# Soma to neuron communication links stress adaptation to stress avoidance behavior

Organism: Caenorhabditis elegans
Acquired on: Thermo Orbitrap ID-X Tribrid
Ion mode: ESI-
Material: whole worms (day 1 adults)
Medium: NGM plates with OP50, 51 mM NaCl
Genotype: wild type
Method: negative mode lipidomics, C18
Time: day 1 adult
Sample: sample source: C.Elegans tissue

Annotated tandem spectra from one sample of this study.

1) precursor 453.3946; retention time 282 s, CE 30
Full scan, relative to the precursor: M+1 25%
453.3976 | 999 C28H53O4- precursor; 440.1324 | 50; 435.3848 | 80 C28H51O3- loss of H2O; 182.1047 | 49; 57.0345 | 85 C3H5O-
51.9108 | 45
Interpretation: Ion formula C28H53O4-; adduct and structure open. Class: Fatty Acyls. Estimated probability 0.96.

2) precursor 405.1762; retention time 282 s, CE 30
319.2031 | 177; 252.9428 | 151; 143.8895 | 148; 113.0608 | 168 C6H9O2-; 59.0138 | 999 C2H3O2-
Interpretation: Ion formula C18H29O10-; adduct and structure open. Estimated probability 0.91.

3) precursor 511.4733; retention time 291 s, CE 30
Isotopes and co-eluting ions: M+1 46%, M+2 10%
255.2330 | 999 C16H31O2-
Interpretation: Ion formula C32H63O4-; adduct and structure open. Estimated probability 0.99.

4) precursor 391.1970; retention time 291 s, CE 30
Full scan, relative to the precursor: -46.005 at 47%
143.0712 | 277 C7H11O3-; 87.0087 | 481 C3H3O3-; 65.9172 | 215; 59.0138 | 999 C2H3O2-; 57.0346 | 350 C3H5O-
51.9871 | 252
Interpretation: Ion formula C18H31O9-; adduct and structure open. Estimated probability 0.93.

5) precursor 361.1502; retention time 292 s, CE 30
204.1193 | 138; 157.8500 | 137; 113.0611 | 241 C6H9O2-; 73.0294 | 221 C3H5O2-; 71.0141 | 153 C3H3O2-
70.9375 | 131; 68.9860 | 163; 59.0138 | 999 C2H3O2-
Interpretation: Ion formula C16H25O9-; adduct and structure open. Estimated probability 0.97.

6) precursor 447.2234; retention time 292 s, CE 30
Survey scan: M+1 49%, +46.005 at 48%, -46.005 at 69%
229.8591 | 271; 99.0451 | 293 C5H7O2-; 87.0086 | 462 C3H3O3-; 59.0139 | 999 C2H3O2-; 57.0345 | 296 C3H5O-
Interpretation: Ion formula C21H35O10-; adduct and structure open. Estimated probability 0.98.

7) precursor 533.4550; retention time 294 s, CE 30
533.4580 | 266 C32H62NaO4- precursor; 255.2651 | 79; 255.2330 | 999 C16H31O2-; 228.7493 | 49; 152.9620 | 39
113.0603 | 47 C6H9O2-; 97.0662 | 47 C6H9O-; 61.9883 | 78; 59.0140 | 66 C2H3O2-
Interpretation: Ion formula C32H62NaO4-; adduct and structure open. Another ion of the same compound would help confirm this. Estimated probability 0.97.

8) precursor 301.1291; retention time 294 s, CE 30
301.1294 | 283 C14H21O7- precursor; 255.2331 | 257; 182.8565 | 148; 127.0769 | 131 C7H11O2-; 87.0088 | 377 C3H3O3-
73.0296 | 150 C3H5O2-; 59.0138 | 999 C2H3O2-; 57.0348 | 173 C3H5O-
Interpretation: Ion formula C14H21O7-; adduct and structure open. Estimated probability 0.99.

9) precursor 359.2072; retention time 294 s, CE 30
245.9763 | 81; 99.0453 | 129 C5H7O2-; 97.0655 | 87 C6H9O-; 87.0088 | 175 C3H3O3-; 59.0138 | 999 C2H3O2-
52.0128 | 86
Interpretation: Ion formula C18H31O7-; adduct and structure open. Estimated probability 0.98.

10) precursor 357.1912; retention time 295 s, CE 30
357.1914 | 407 C18H29O7- precursor; 297.2425 | 152; 185.0827 | 101 C9H13O4-; 143.0713 | 397 C7H11O3-; 127.0402 | 143 C6H7O3-
125.0608 | 115 C7H9O2-; 113.0606 | 207 C6H9O2-; 99.0449 | 123 C5H7O2-; 97.0658 | 172 C6H9O-; 87.0450 | 90 C4H7O2-
87.0086 | 574 C3H3O3-; 73.0294 | 122 C3H5O2-; 59.0138 | 999 C2H3O2-; 57.0345 | 214 C3H5O-
Interpretation: Ion formula C18H29O7-; adduct and structure open. Estimated probability 0.99.

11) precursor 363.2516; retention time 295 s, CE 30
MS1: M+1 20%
363.2499 | 122 C20H36NaO4- precursor; 282.2528 | 21; 281.2486 | 999 C18H33O2- loss of C2H3NaO2; 59.0139 | 107 C2H3O2-
Interpretation: Ion formula C20H36NaO4-; adduct and structure open. Another ion of the same compound would help confirm this. Estimated probability 0.94.

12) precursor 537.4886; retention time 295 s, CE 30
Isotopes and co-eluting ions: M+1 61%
282.2551 | 62; 281.2487 | 999 C18H33O2-; 255.2330 | 557 C16H31O2-; 193.1877 | 54; 162.8987 | 43
61.9883 | 90
Interpretation: Ion formula C34H65O4-; adduct and structure open. Estimated probability 0.99.

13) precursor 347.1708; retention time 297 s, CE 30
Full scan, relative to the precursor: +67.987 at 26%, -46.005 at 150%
284.9117 | 204; 99.0454 | 274 C5H7O2-; 91.9766 | 204; 87.0090 | 276 C3H3O3-; 65.9573 | 198
59.0138 | 999 C2H3O2-
Interpretation: Ion formula C16H27O8-; adduct and structure open. Estimated probability 0.99.

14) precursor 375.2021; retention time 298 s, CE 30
268.8145 | 137; 87.0088 | 371 C3H3O3-; 59.0137 | 999 C2H3O2-
Interpretation: Ion formula C18H31O8-; adduct and structure open. Estimated probability 0.97.

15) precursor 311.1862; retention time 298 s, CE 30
223.2074 | 999 C15H27O- loss of C2O4; 210.7705 | 391; 184.1746 | 507
Interpretation: Ion formula C17H27O5-; adduct and structure open. Estimated probability 0.93.

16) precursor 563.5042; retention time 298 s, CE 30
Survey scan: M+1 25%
282.2531 | 40; 281.2488 | 999 C18H33O2-; 281.2156 | 20
Interpretation: Ion formula C36H67O4-; adduct and structure open. Estimated probability 0.99.

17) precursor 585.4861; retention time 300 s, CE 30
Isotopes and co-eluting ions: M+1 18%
585.4889 | 226 C36H66NaO4- precursor; 523.5691 | 67; 281.2488 | 999 C18H33O2-; 119.9525 | 68; 87.0449 | 61 C4H7O2-
66.9077 | 66
Interpretation: Ion formula C36H66NaO4-; adduct and structure open. Another ion of the same compound would help confirm this. Estimated probability 0.97.

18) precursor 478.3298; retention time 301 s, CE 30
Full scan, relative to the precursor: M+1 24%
478.3304 | 999 C24H49NO6P- precursor; 417.2765 | 65 C22H42O5P- loss of C2H7NO; 314.9162 | 25; 281.2853 | 72 C19H37O-; 196.0377 | 263 C5H11NO5P-
152.9963 | 22 C3H6O5P-; 140.0117 | 142 C2H7NO4P-; 78.9590 | 55 O3P-; 61.9882 | 45; 59.0136 | 29 C2H3O2-
Interpretation: Ion formula C24H49NO6P-; adduct and structure open. Estimated probability 0.99.

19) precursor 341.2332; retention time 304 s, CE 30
341.2361 | 999 C19H33O5- precursor; 256.1282 | 493; 119.0003 | 438; 87.0085 | 526 C3H3O3-; 59.0138 | 856 C2H3O2-
Interpretation: Ion formula C19H33O5-; adduct and structure open. Estimated probability 0.92.

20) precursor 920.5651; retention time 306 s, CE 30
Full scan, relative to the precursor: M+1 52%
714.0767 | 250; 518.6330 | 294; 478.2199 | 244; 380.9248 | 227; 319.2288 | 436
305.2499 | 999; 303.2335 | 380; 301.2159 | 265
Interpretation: Unknown.

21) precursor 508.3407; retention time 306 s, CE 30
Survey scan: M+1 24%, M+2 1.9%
508.3425 | 194 C25H51NO7P- precursor; 312.2986 | 35; 311.2957 | 999 C20H39O2-; 196.0382 | 122 C5H11NO5P-; 61.9883 | 22
Interpretation: Lipid: LPE 20:0 (C25H52NO7P, [M-H]-). Branching and the place of the chain on the backbone are not determined.

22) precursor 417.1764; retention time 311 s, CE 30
227.2174 | 24; 144.8844 | 23; 127.0409 | 22; 87.0091 | 38; 59.0138 | 999 C2H3O2-
Interpretation: Ion formula C19H29O10-; adduct and structure open. Estimated probability 0.95.

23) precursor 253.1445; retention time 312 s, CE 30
227.8764 | 170; 209.1541 | 999 C13H21O2- loss of CO2; 180.8394 | 152; 171.1023 | 243 C9H15O3- loss of C5H6O; 166.0721 | 168
133.1049 | 160
Interpretation: C14H21O4-; most likely C14H22O4 as [M-H]-. No structure assigned. Estimated probability 0.95.
Candidates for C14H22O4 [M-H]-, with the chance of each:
  C=C1C(=O)OC(CCCCCCCC)C1C(=O)O: 0.33
  4-methyl-2-octyl-5-oxo-2H-furan-3-carboxylic acid, CCCCCCCCC1OC(=O)C(C)=C1C(=O)O: 0.04
  something else: 0.63

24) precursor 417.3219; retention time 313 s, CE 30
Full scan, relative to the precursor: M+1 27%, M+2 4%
154.0506 | 43; 128.0664 | 31; 98.8967 | 38; 59.0138 | 999 C2H3O2-
Interpretation: Ion formula C23H45O6-; adduct and structure open. Estimated probability 0.91.

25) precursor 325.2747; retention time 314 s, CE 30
325.2764 | 999 C20H37O3- precursor; 281.2851 | 368 C19H37O- loss of CO2; 242.2001 | 181; 72.9286 | 186
Interpretation: Ion formula C20H37O3-; adduct and structure open. Estimated probability 0.96.

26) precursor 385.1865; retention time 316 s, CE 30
113.0603 | 754 C6H9O2-; 87.0089 | 681 C3H3O3-; 69.9270 | 512; 59.0139 | 999 C2H3O2-
Interpretation: Ion formula C19H29O8-; adduct and structure open. Estimated probability 0.95.

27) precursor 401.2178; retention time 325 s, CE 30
127.0776 | 164; 118.0767 | 158; 81.0903 | 169; 59.0139 | 999 C2H3O2-
Interpretation: Ion formula C20H33O8-; adduct and structure open. Estimated probability 1.00.

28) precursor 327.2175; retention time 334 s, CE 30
309.2404 | 327; 197.1420 | 341; 166.0898 | 333; 87.0088 | 384 C3H3O3-; 59.0140 | 999 C2H3O2-
Interpretation: Ion formula C18H31O5-; adduct and structure open. Estimated probability 0.93.

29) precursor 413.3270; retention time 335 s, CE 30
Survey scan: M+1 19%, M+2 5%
395.3192 | 142; 337.3115 | 601 C22H41O2- loss of C2H4O3; 251.8743 | 121; 163.1940 | 120; 75.0084 | 999 C2H3O3-
59.0139 | 618 C2H3O2-; 51.0249 | 141 C4H3-
Interpretation: Tentative composition C24H45O5-. Estimated probability 0.63.

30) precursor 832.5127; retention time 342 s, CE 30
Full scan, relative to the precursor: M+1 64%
758.4749 | 209 C43H69NO8P- loss of C3H6O2; 474.2636 | 105 C23H41NO7P-; 301.2179 | 784 C20H29O2-; 277.2185 | 54; 275.2011 | 212 C18H27O2-
273.1842 | 66; 257.2269 | 171 C19H29-; 250.1900 | 60; 249.1861 | 999 C16H25O2-; 224.0699 | 53 C7H15NO5P-
168.0435 | 145 C4H11NO4P-; 144.9076 | 34; 143.0133 | 35
Interpretation: PC 16:3_20:5, C44H72NO8P, [M+CH3COO]-; phosphatidylcholine by its class-specific fragments.

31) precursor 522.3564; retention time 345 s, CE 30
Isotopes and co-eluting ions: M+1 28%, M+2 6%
522.3566 | 219 C26H53NO7P- precursor; 326.3119 | 33; 325.3606 | 30; 325.3112 | 999 C21H41O2-; 258.9420 | 22
196.0374 | 100 C5H11NO5P-; 106.1209 | 21; 61.9883 | 40
Interpretation: Fragments are those of a lysophosphatidylethanolamine. Mass fits LPE 21:0, C26H54NO7P, as [M-H]-.

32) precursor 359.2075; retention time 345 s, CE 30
154.9393 | 94; 113.0603 | 148 C6H9O2-; 90.0471 | 103 C7H6-•; 87.0459 | 93 C4H7O2-; 87.0087 | 155 C3H3O3-
59.0138 | 999 C2H3O2-
Interpretation: Ion formula C18H31O7-; adduct and structure open. Estimated probability 0.98.

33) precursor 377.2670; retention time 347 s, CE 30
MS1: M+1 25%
377.2677 | 142 C21H38NaO4- precursor; 295.2643 | 999 C19H35O2- loss of C2H3NaO2; 233.1236 | 22; 129.9497 | 25; 110.9959 | 22
96.0226 | 24; 59.0138 | 150 C2H3O2-; 57.0344 | 24
Interpretation: Ion formula C21H38NaO4-; adduct and structure open. Another ion of the same compound would help confirm this. Estimated probability 0.94.
